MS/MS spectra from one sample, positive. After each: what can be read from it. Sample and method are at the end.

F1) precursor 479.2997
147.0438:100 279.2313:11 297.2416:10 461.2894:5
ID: Composition C27H43O7+; not identified further. Observed at 789 s.
Peaks: 461.2894 = C27H41O6+ (loss of H2O); 297.2416 = C18H33O3+; 279.2313 = C18H31O2+; 147.0438 = C9H7O2+

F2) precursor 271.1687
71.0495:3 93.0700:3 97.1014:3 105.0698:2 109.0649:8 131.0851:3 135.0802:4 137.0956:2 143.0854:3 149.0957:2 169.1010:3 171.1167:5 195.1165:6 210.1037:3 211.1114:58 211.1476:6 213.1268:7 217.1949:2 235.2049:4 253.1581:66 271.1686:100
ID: Composition C18H23O2+; not identified further. Observed at 814 s.
Peaks: 271.1686 = precursor; 253.1581 = C18H21O+ (loss of H2O); 213.1268 = C15H17O+ (loss of C3H6O); 211.1476 = C16H19+ (loss of C2H4O2); 211.1114 = C15H15O+ (loss of C3H8O); 195.1165 = C15H15+ (loss of C3H8O2); 171.1167 = C13H15+; 169.1010 = C13H13+; 135.0802 = C9H11O+; 109.0649 = C7H9O+; 97.1014 = C7H13+; 93.0700 = C7H9+; 71.0495 = C4H7O+

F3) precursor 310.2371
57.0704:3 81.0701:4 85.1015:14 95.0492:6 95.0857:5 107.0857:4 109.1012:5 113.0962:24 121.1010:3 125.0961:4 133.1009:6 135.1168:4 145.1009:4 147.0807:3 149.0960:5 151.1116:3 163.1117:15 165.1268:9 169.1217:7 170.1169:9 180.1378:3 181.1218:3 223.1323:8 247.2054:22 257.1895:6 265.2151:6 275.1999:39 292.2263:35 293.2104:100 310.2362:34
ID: Composition C18H32NO3+; not identified further. Observed at 814 s.
Peaks: 310.2362 = precursor; 293.2104 = C18H29O3+ (loss of NH3); 292.2263 = C18H30NO2+ (loss of H2O); 275.1999 = C18H27O2+ (loss of H2O + NH3); 265.2151 = C17H29O2+ (loss of CH3NO); 257.1895 = C18H25O+ (loss of 2 H2O + NH3); 247.2054 = C17H27O+ (loss of CH5NO2); 223.1323 = C13H19O3+ (loss of C5H13N); 170.1169 = C9H16NO2+; 169.1217 = C10H17O2+; 165.1268 = C11H17O+; 163.1117 = C11H15O+; 149.0960 = C10H13O+; 133.1009 = C10H13+; 113.0962 = C7H13O+; 109.1012 = C8H13+; 107.0857 = C8H11+; 95.0857 = C7H11+; 95.0492 = C6H7O+; 85.1015 = C6H13+; 81.0701 = C6H9+

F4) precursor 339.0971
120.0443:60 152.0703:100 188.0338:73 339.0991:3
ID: Ion C18H15N2O5+, likely [M+H]+ of C18H14N2O5; structure open. Observed at 820 s.
Structure candidates for C18H14N2O5 [M+H]+, most likely first: COC(=O)c1ccc(NC(=O)c2c(O)c3ccccc3[nH]c2=O)cc1: 0.22; COC(=O)c1ccccc1NC(=O)c1c(O)c2ccccc2[nH]c1=O: 0.12; other: 0.66
Peaks: 339.0991 = precursor; 188.0338 = C10H6NO3+; 152.0703 = C8H10NO2+; 120.0443 = C7H6NO+

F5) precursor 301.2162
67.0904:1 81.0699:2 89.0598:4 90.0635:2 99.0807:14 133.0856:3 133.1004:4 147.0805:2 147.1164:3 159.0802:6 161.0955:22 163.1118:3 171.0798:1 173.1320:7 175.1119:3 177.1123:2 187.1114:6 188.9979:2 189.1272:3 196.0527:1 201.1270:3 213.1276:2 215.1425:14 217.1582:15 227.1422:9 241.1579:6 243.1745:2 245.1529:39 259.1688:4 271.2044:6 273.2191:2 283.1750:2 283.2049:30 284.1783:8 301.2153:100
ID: Best ion formula, uncertain: C20H29O2+. Observed at 823 s.
Peaks: 301.2153 = precursor; 283.2049 = C20H27O+ (loss of H2O); 271.2044 = C19H27O+ (loss of CH2O); 259.1688 = C17H23O2+ (loss of C3H6); 245.1529 = C16H21O2+ (loss of C4H8); 243.1745 = C17H23O+ (loss of C3H6O); 241.1579 = C17H21O+ (loss of C3H8O); 227.1422 = C16H19O+ (loss of C4H10O); 217.1582 = C15H21O+ (loss of C5H8O); 215.1425 = C15H19O+ (loss of C5H10O); 213.1276 = C15H17O+ (loss of C5H12O); 201.1270 = C14H17O+; 189.1272 = C13H17O+; 187.1114 = C13H15O+; 175.1119 = C12H15O+; 173.1320 = C13H17+; 163.1118 = C11H15O+; 161.0955 = C11H13O+; 159.0802 = C11H11O+; 147.1164 = C11H15+; 147.0805 = C10H11O+; 133.1004 = C10H13+; 99.0807 = C6H11O+; 81.0699 = C6H9+

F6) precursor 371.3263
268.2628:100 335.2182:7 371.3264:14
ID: Composition C21H43N2O3+; not identified further. Observed at 826 s.
Peaks: 371.3264 = precursor; 268.2628 = C17H34NO+

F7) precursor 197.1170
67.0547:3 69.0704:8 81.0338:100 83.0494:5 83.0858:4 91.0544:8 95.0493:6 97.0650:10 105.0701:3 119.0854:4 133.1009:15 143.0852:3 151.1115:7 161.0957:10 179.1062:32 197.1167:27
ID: Ion C11H17O3+, likely [M+H]+ of C11H16O3; structure open. Observed at 834 s.
Structure candidates for C11H16O3 [M+H]+, most likely first: 7-(furan-2-yl)heptanoic acid, O=C(O)CCCCCCc1ccco1 (in silico): 0.15; other: 0.85
Peaks: 197.1167 = precursor; 179.1062 = C11H15O2+ (loss of H2O); 161.0957 = C11H13O+ (loss of 2 H2O); 151.1115 = C10H15O+ (loss of CH2O2); 133.1009 = C10H13+ (loss of CH2O2 + H2O); 119.0854 = C9H11+ (loss of C2H6O3); 97.0650 = C6H9O+; 95.0493 = C6H7O+; 91.0544 = C7H7+; 83.0858 = C6H11+; 83.0494 = C5H7O+; 81.0338 = C5H5O+; 69.0704 = C5H9+

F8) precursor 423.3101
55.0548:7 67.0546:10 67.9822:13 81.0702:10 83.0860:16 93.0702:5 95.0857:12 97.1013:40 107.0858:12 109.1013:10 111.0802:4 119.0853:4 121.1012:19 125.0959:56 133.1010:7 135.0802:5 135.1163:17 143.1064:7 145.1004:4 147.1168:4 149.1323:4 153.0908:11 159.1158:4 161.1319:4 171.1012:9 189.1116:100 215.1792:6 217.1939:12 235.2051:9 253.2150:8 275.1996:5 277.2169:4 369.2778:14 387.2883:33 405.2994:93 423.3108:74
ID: Best ion formula, uncertain: C25H43O5+. Observed at 841 s.
Peaks: 423.3108 = precursor; 405.2994 = C25H41O4+ (loss of H2O); 387.2883 = C25H39O3+ (loss of 2 H2O); 369.2778 = C25H37O2+ (loss of 3 H2O); 277.2169 = C18H29O2+; 275.1996 = C18H27O2+; 253.2150 = C16H29O2+; 235.2051 = C16H27O+; 217.1939 = C16H25+; 215.1792 = C16H23+; 189.1116 = C9H17O4+; 171.1012 = C9H15O3+; 161.1319 = C12H17+; 159.1158 = C12H15+; 153.0908 = C9H13O2+; 149.1323 = C11H17+; 147.1168 = C11H15+; 145.1004 = C11H13+; 143.1064 = C8H15O2+; 135.1163 = C10H15+; 135.0802 = C9H11O+; 133.1010 = C10H13+; 125.0959 = C8H13O+; 121.1012 = C9H13+; 109.1013 = C8H13+; 107.0858 = C8H11+; 97.1013 = C7H13+; 95.0857 = C7H11+; 93.0702 = C7H9+; 83.0860 = C6H11+; 81.0702 = C6H9+; 67.0546 = C5H7+; 55.0548 = C4H7+

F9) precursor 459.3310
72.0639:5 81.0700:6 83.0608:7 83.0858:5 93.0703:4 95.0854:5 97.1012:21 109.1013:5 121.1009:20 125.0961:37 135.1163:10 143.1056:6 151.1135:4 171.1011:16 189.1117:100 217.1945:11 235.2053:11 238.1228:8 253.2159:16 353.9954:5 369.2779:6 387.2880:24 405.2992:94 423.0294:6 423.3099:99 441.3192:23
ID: Ion C25H47O7+, likely [M+H]+ of C25H46O7; structure open. Observed at 843 s.
Peaks: 423.3099 = C25H43O5+ (loss of 2 H2O); 405.2992 = C25H41O4+ (loss of 3 H2O); 387.2880 = C25H39O3+ (loss of H8O4); 369.2779 = C25H37O2+ (loss of H10O5); 253.2159 = C16H29O2+; 235.2053 = C16H27O+; 217.1945 = C16H25+; 189.1117 = C9H17O4+; 171.1011 = C9H15O3+; 143.1056 = C8H15O2+; 135.1163 = C10H15+; 125.0961 = C8H13O+; 121.1009 = C9H13+; 109.1013 = C8H13+; 97.1012 = C7H13+; 95.0854 = C7H11+; 93.0703 = C7H9+; 83.0858 = C6H11+; 81.0700 = C6H9+

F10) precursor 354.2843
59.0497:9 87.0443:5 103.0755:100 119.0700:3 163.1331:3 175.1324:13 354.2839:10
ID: Ion C17H40NO6+, likely [M+NH4]+ of C17H36O6; structure open. Observed at 846 s.
Structure candidates for C17H36O6 [M+NH4]+, most likely first: CCCCOCCOCCOCOCCOCCOCCCC: 0.42; other: 0.58
Peaks: 354.2839 = precursor; 175.1324 = C9H19O3+; 103.0755 = C5H11O2+; 87.0443 = C4H7O2+; 59.0497 = C3H7O+

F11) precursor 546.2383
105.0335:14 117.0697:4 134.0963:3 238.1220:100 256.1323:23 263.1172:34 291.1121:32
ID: Composition C34H32N3O4+; not identified further. Observed at 847 s.
Peaks: 291.1121 = C18H15N2O2+; 263.1172 = C17H15N2O+; 256.1323 = C16H18NO2+; 238.1220 = C16H16NO+; 105.0335 = C7H5O+

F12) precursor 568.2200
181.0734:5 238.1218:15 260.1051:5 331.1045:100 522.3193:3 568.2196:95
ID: Ion C34H31N3NaO4+, likely [M+Na]+ of C34H31N3O4; structure open. This ion alone may not settle the call. Observed at 847 s.
Peaks: 568.2196 = precursor; 331.1045 = C18H16N2NaO3+; 260.1051 = C16H15NNaO+; 238.1218 = C16H16NO+; 181.0734 = C10H10N2Na+

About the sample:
Organism or sample type: Solanum caavurana
Acquired on: Q Exactive Plus
Preparation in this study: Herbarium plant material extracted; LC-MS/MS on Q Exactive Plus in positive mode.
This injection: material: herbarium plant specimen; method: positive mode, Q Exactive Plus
Title: RFA Herbarium Solanum samples 2018
